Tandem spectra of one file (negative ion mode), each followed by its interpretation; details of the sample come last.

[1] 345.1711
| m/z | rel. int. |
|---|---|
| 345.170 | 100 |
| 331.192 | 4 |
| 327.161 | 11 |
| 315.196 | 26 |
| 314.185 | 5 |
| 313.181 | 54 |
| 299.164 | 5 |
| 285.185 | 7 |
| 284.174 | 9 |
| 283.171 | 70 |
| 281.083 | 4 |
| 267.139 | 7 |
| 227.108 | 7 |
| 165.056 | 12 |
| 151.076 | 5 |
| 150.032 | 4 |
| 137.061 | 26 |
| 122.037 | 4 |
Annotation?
Assigned ions: 283.171 C19H23O2-, 165.056 C9H9O3-, 137.061 C8H9O2-. Composition C20H25O5-; not identified further. (p = 1.00). Energy setting: 27.5.

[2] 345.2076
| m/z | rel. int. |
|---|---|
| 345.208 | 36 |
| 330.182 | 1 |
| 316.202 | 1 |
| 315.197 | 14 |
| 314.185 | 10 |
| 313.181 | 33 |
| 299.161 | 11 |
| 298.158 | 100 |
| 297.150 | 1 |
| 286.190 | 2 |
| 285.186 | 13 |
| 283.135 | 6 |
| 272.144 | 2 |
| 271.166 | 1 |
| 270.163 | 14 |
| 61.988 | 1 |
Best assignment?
Assigned ions: 315.197 C20H27O3-, 313.181 C20H25O3-. Composition C21H29O4-; not identified further. Class: Prenol lipids. (p = 0.99). Energy setting: 27.5.

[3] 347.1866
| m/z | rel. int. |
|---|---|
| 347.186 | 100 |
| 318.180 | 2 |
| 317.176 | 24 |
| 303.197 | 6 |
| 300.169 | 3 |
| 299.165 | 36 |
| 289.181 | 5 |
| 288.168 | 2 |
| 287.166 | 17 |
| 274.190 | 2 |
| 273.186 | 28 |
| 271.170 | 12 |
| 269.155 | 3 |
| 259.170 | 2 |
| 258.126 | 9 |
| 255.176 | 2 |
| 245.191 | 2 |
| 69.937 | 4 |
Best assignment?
Fragment formulas: 317.176 C19H25O4-, 299.165 C19H23O3-, 273.186 C18H25O2-. Composition C20H27O5-; not identified further. (p = 1.00). Energy setting: 27.5.

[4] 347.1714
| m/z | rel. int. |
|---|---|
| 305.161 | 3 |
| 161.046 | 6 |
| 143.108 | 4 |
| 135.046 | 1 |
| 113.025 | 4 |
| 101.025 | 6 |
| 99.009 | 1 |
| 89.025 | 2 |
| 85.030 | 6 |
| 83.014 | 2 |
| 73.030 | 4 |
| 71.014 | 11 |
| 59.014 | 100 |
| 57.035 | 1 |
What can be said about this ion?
Assigned ions: 101.025 C4H5O3-, 71.014 C3H3O2-, 59.014 C2H3O2-. C16H27O8-; most likely C16H28O8 as [M-H]-. No structure assigned. Class: Fatty Acyls. (p = 0.98). Energy setting: 27.5.

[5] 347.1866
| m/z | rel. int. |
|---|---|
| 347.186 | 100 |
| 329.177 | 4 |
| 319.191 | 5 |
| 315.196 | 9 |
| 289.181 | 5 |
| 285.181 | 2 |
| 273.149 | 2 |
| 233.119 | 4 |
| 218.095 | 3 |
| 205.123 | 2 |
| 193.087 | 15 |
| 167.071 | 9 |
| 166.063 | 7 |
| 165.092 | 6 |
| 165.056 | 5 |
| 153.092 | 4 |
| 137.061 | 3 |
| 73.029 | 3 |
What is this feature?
Peaks explained: 193.087 C11H13O3-, 167.071 C9H11O3-. Composition C20H27O5-; not identified further. (p = 1.00). Energy setting: 27.5.

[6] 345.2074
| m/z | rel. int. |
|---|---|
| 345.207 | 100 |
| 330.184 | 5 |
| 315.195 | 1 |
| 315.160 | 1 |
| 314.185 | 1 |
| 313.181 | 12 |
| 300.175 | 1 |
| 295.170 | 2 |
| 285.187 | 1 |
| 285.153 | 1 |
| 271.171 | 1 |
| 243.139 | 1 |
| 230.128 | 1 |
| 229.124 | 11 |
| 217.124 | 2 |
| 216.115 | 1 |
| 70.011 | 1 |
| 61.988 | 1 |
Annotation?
Fragments: 315.160 C19H23O4-, 313.181 C20H25O3-, 295.170 C20H23O2-, 285.187 C19H25O2-, 229.124 C15H17O2-, 217.124 C14H17O2-. C21H29O4-; most likely C21H30O4 as [M-H]-. No structure assigned. (p = 1.00). Energy setting: 27.5.
Structure candidates for C21H30O4 [M-H]-, most likely first: COCC1(C)C(=O)CCC2(C)c3cc(O)c(C(C)C)c(O)c3CCC12: 19% | COC1OCC2(C)CCCC13c1c(cc(C(C)C)c(O)c1O)CCC23 (in silico): 7% | COC1c2cc(C(C)C)c(O)c3c2C2(C)C(CCC(C)(C)C2C1O)O3: 7% | 7-O-Methylhorminone, COC1CC2C(C)(C)CCCC2(C)C2=C1C(O)=C(C(C)C)C(=O)C2=O: 6% | other: 61%

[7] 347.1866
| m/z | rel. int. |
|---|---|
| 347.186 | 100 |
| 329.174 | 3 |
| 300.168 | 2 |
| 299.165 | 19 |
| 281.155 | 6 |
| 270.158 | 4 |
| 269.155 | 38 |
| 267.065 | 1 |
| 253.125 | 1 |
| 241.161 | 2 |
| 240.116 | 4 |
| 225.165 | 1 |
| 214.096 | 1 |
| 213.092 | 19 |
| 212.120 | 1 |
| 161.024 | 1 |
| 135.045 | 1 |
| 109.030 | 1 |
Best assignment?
Fragment formulas: 299.165 C19H23O3-, 281.155 C19H21O2-, 269.155 C18H21O2-, 241.161 C17H21O-, 213.092 C14H13O2-. Composition C20H27O5-; not identified further. (p = 1.00). Energy setting: 27.5.

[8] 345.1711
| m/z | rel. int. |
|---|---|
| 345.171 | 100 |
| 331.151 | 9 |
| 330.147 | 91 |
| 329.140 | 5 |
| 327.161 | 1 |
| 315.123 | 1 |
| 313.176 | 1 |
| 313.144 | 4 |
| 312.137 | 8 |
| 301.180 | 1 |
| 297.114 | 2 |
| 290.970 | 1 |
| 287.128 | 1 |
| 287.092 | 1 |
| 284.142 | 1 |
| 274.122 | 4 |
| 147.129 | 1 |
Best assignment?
Composition C20H25O5-; not identified further. (p = 1.00). Energy setting: 27.5.

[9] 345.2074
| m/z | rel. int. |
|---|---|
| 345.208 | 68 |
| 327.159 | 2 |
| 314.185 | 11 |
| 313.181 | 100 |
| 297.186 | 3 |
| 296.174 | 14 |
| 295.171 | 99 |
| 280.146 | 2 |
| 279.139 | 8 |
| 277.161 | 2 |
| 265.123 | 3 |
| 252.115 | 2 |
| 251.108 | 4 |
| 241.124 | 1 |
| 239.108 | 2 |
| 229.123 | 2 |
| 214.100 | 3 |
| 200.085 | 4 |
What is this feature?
Assigned ions: 313.181 C20H25O3-, 295.171 C20H23O2-. C21H29O4-; most likely C21H30O4 as [M-H]-. No structure assigned. (p = 0.99). Energy setting: 27.5.

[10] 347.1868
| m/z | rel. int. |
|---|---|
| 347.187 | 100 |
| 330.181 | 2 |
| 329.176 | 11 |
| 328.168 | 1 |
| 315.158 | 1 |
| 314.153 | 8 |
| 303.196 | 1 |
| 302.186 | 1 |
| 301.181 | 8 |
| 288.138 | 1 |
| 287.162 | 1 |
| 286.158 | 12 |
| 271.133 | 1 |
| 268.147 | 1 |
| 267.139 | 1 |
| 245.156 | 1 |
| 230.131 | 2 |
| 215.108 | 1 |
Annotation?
Peaks explained: 329.176 C20H25O4-, 301.181 C19H25O3-. Composition C20H27O5-; not identified further. Class: Prenol lipids. (p = 1.00). Energy setting: 27.5.

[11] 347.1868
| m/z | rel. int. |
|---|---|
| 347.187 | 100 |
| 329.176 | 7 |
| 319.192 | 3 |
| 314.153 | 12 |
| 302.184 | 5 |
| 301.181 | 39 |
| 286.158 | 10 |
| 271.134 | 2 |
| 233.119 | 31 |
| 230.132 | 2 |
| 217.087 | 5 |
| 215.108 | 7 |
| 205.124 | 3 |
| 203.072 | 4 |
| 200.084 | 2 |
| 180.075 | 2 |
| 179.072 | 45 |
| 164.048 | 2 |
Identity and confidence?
Composition C20H27O5-; not identified further. (p = 1.00). Energy setting: 27.5.

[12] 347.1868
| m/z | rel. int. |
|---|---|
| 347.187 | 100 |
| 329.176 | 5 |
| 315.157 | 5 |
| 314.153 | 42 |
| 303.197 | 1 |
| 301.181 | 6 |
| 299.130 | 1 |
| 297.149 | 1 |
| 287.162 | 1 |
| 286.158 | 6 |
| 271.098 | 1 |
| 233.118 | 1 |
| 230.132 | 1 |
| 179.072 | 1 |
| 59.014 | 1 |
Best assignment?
Assigned ions: 329.176 C20H25O4-, 301.181 C19H25O3-. Composition C20H27O5-; not identified further. Class: Prenol lipids. (p = 1.00). Energy setting: 27.5.
